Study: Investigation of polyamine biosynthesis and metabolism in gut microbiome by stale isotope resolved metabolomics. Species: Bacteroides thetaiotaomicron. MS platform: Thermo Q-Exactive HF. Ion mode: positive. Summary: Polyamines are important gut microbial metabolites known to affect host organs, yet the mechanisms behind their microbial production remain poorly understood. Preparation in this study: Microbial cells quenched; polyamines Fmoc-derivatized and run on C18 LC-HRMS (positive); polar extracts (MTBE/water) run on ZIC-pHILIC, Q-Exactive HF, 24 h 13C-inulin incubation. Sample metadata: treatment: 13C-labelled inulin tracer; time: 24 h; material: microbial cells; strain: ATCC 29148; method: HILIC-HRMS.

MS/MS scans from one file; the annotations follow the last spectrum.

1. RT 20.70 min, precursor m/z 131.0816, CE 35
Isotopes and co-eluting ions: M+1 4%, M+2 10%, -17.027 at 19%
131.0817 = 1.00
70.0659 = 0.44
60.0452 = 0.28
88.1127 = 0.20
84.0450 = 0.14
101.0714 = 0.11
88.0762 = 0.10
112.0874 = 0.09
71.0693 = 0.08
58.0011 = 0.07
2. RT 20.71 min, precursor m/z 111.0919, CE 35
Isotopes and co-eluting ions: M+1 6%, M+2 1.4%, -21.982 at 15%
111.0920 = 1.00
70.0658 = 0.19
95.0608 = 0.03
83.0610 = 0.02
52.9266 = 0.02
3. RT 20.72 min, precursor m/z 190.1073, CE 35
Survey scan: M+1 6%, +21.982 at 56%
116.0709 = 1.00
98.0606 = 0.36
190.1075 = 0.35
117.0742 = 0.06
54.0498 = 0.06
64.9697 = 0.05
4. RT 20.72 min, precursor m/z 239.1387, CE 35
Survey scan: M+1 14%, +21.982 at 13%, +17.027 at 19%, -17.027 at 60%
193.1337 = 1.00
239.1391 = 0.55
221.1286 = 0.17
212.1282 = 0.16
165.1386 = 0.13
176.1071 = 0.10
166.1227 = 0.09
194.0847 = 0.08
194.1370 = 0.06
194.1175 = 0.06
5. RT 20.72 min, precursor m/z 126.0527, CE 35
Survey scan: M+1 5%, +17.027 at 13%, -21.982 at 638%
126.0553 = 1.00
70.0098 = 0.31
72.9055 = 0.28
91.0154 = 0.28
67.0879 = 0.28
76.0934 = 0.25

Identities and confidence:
1 (131.0816): The ion is C5H11N2O2+.
Possible structures for C5H10N2O2 [M+H]+ (probability): 4-(hydroxymethyl)-5-methylimidazolidin-2-one, CC1NC(=O)NC1CO, p=11%; other, p=89%
2 (111.0919): The ion is C6H11N2+.
3 (190.1073): The ion is C8H16NO4+.
4 (239.1387): The ion is C12H19N2O3+.
5 (126.0527): No annotation.
